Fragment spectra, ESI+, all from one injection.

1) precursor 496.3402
496.341 52% [C24H51NO7P+ precursor]
479.339 4%
478.335 15%
338.117 6%
277.000 5%
228.977 4%
206.066 6%
199.033 5%
185.080 4%
184.074 100% [C5H15NO4P+]
124.999 26%
104.107 74% [C5H14NO+]
LPC 16:0, C24H50NO7P, [M+H]+; lysophosphatidylcholine by its class-specific fragments. Retention 5.2 min.

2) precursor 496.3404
496.341 100% [C24H51NO7P+ precursor]
478.329 10% [C24H49NO6P+ loss of H2O]
313.274 3% [C19H37O3+]
185.074 4%
184.074 84% [C5H15NO4P+]
124.997 9%
105.110 3%
104.107 60% [C5H14NO+]
86.096 11% [C5H12N+]
Fragments are those of a lysophosphatidylcholine. Mass fits LPC 16:0, C24H50NO7P, as [M+H]+. Branching and the place of the chain on the backbone are not determined. Retention 5.2 min.

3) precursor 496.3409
496.342 68% [C24H51NO7P+ precursor]
478.331 11% [C24H49NO6P+ loss of H2O]
184.074 100% [C5H15NO4P+]
125.000 7% [C2H6O4P+]
104.107 47% [C5H14NO+]
86.096 10% [C5H12N+]
Fragments are those of a lysophosphatidylcholine. Mass fits LPC 16:0, C24H50NO7P, as [M+H]+. Branching and the place of the chain on the backbone are not determined. Retention 5.2 min.

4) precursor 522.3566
522.360 83% [C26H53NO7P+ precursor]
455.482 18%
442.484 32%
405.018 17%
342.932 28%
339.300 19%
239.082 21% [C12H16O3P+]
195.031 22%
184.074 100% [C5H15NO4P+]
167.927 20%
150.934 18%
125.001 39% [C2H6O4P+]
104.106 79% [C5H14NO+]
86.097 47% [C5H12N+]
Level 3: LPC 18:1 | C26H52NO7P | [M+H]+. Retention 5.4 min.

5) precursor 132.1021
132.102 17% [C6H14NO2+ precursor]
117.957 11%
117.038 10%
110.911 5%
98.020 10%
92.898 10%
90.904 12%
86.097 100% [C5H12N+ loss of CH2O2]
Ion C6H14NO2+, likely [M+H]+ of C6H13NO2; structure open. Class: Carboxylic acids and derivatives. Retention 5.8 min.
Possible structures for C6H13NO2 [M+H]+ (probability): Leucine, CC(C)CC(N)C(=O)O 0.18; Isoleucine, CCC(C)C(N)C(=O)O 0.05; other 0.77

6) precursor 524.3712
524.373 85% [C26H55NO7P+ precursor]
507.361 8%
506.361 8% [C26H53NO6P+ loss of H2O]
499.018 5%
498.497 5%
395.478 5%
341.303 7% [C21H41O3+]
185.077 12%
184.073 100% [C5H15NO4P+]
126.004 5%
125.002 12%
105.113 9%
104.108 53% [C5H14NO+]
86.095 25% [C5H12N+]
Lipid: LPC 18:0 (C26H54NO7P, [M+H]+). Branching and the place of the chain on the backbone are not determined. Retention 5.9 min.

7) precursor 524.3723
524.373 78% [C26H55NO7P+ precursor]
506.355 13%
341.318 5%
185.080 5% [C9H13O4+]
184.074 100% [C5H15NO4P+]
125.001 24% [C2H6O4P+]
105.108 6%
104.107 51% [C5H14NO+]
86.096 17% [C5H12N+]
LPC 18:0, C26H54NO7P, [M+H]+; lysophosphatidylcholine by its class-specific fragments. The spectrum gives chain length, not branching or attachment site. Retention 5.9 min.

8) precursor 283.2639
248.249 36%
247.244 75% [C18H31+ loss of 2 H2O]
191.183 45%
163.147 38%
153.128 36% [C10H17O+]
139.114 53%
135.117 56% [C10H15+]
125.096 100% [C8H13O+]
121.102 51% [C9H13+]
111.118 61% [C8H15+]
109.100 46%
97.100 60% [C7H13+]
97.065 57% [C6H9O+]
83.086 91% [C6H11+]
The ion is C18H35O2+. Retention 5.9 min.

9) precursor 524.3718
524.374 81% [C26H55NO7P+ precursor]
507.369 6%
506.372 7%
365.132 5%
258.118 5%
185.076 12%
184.075 100% [C5H15NO4P+]
166.061 7%
124.999 26% [C2H6O4P+]
104.106 25% [C5H14NO+]
86.096 16% [C5H12N+]
lysophosphatidylcholine; LPC 18:0; C26H54NO7P; [M+H]+. The spectrum gives chain length, not branching or attachment site. Retention 5.9 min.

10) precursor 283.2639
265.253 60% [C18H33O+ loss of H2O]
247.243 65% [C18H31+ loss of 2 H2O]
181.159 58% [C12H21O+]
153.127 56% [C10H17O+]
149.133 32% [C11H17+]
143.102 38%
135.115 57%
121.101 99% [C9H13+]
111.116 47% [C8H15+]
111.079 31%
97.100 100% [C7H13+]
95.086 47% [C7H11+]
85.101 69% [C6H13+]
83.084 75%
The ion is C18H35O2+. Retention 5.9 min.

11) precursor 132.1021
132.100 36%
117.960 4%
115.960 12%
113.961 5%
97.032 8%
86.096 100% [C5H12N+ loss of CH2O2]
Ion C6H14NO2+, likely [M+H]+ of C6H13NO2; structure open. Class: Carboxylic acids and derivatives. Retention 6.3 min.
Possible structures for C6H13NO2 [M+H]+ (probability): Isoleucine, CCC(C)C(N)C(=O)O 0.30; Leucine, CC(C)CC(N)C(=O)O 0.04; other 0.66

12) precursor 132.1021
132.101 39% [C6H14NO2+ precursor]
113.960 6%
111.018 7%
110.016 5%
106.013 10%
90.903 11%
86.097 100% [C5H12N+ loss of CH2O2]
86.037 6%
76.016 7%
Ion C6H14NO2+, likely [M+H]+ of C6H13NO2; structure open. Class: Carboxylic acids and derivatives. Retention 6.3 min.
Possible structures for C6H13NO2 [M+H]+ (probability): Isoleucine, CCC(C)C(N)C(=O)O 0.18; Leucine, CC(C)CC(N)C(=O)O 0.05; other 0.77

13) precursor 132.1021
132.102 23% [C6H14NO2+ precursor]
116.971 9%
115.959 12%
114.956 10%
112.993 9%
101.015 12%
92.903 4%
90.904 6%
88.003 8%
86.096 100% [C5H12N+ loss of CH2O2]
79.054 6% [C6H7+ loss of 2 H2O + NH3]
Ion C6H14NO2+, likely [M+H]+ of C6H13NO2; structure open. Class: Carboxylic acids and derivatives. Retention 6.3 min.
Possible structures for C6H13NO2 [M+H]+ (probability): Leucine, CC(C)CC(N)C(=O)O 0.18; Isoleucine, CCC(C)C(N)C(=O)O 0.05; other 0.77

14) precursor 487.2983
431.233 61% [C25H36O4P+ loss of C4H8]
376.175 19%
375.173 100% [C21H28O4P+]
348.906 13%
325.164 12%
319.147 12% [C18H24O3P+]
319.109 48% [C17H20O4P+]
319.080 12%
313.200 12%
264.053 28%
263.047 85% [C13H12O4P+]
165.070 12% [C13H9+]
142.003 12%
126.026 12%
The ion is C29H44O4P+. Retention 6.7 min.
Possible structures for C29H43O4P [M+H]+ (probability): CC(C)(C)c1cc2c(c(C(C)(C)C)c1)OP(=O)(O)Oc1c(cc(C(C)(C)C)cc1C(C)(C)C)C2 0.37; other 0.63

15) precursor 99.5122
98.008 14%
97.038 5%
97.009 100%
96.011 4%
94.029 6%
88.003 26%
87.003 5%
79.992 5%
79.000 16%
Unassigned. Retention 6.8 min.

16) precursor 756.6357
740.648 8%
739.631 21%
738.626 19% [C44H84NO7+ loss of H2O]
738.575 9%
577.577 18%
576.573 37% [C38H74NO2+]
283.288 8%
282.277 12% [C18H36NO+]
265.272 29%
264.267 100%
252.270 8% [C17H34N+]
236.236 8% [C16H30N+]
147.116 9% [C11H15+]
85.102 6% [C6H13+]
hexosylceramide; HexCer 18:1;O2/20:0; C44H85NO8; [M+H]+. Double-bond positions are not determined. Retention 7.4 min.

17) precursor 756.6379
739.631 18%
738.636 22%
577.569 14% [C42H73+]
576.580 22%
558.575 7%
338.088 5%
282.275 11%
265.277 11%
264.268 100% [C18H34N+]
252.263 7%
237.239 6%
236.239 9% [C16H30N+]
211.209 5%
123.042 7%
Level 3: HexCer 18:1;O2/20:0 | C44H85NO8 | [M+H]+. Double-bond positions are not determined. Retention 7.4 min.

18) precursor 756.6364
739.628 15%
738.623 22% [C44H84NO7+ loss of H2O]
577.578 9%
576.570 38% [C38H74NO2+]
558.572 13%
494.520 6%
293.206 6%
282.280 17% [C18H36NO+]
265.270 22%
264.270 100% [C18H34N+]
253.275 14%
252.265 21%
236.231 11%
124.084 5%
Level 3: HexCer 18:1;O2/20:0 | C44H85NO8 | [M+H]+. Retention 7.4 min.

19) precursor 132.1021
132.100 28%
115.963 9%
110.018 13%
106.017 14%
98.005 12%
94.000 12%
92.951 5%
92.903 6%
91.059 11%
86.097 100% [C5H12N+ loss of CH2O2]
Ion C6H14NO2+, likely [M+H]+ of C6H13NO2; structure open. Class: Carboxylic acids and derivatives. Retention 8.2 min.
Possible structures for C6H13NO2 [M+H]+ (probability): Leucine, CC(C)CC(N)C(=O)O 0.37; Isoleucine, CCC(C)C(N)C(=O)O 0.04; other 0.59

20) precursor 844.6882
808.003 94%
684.643 9%
683.642 42%
682.637 100% [C42H84NO5+]
675.983 12%
665.623 15% [C46H81O2+]
664.626 27% [C42H82NO4+]
647.619 9%
543.970 8%
280.265 13% [C18H34NO+]
262.253 17% [C18H32N+]
246.921 10%
228.913 8%
167.935 8%
Ion C48H94NO10+, likely [M+H]+ of C48H93NO10; structure open. Retention 8.7 min.

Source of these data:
MS platform: maXis
Run type: blank
Title: CMI - UVA Fecal Metabolomics 10.11.2018
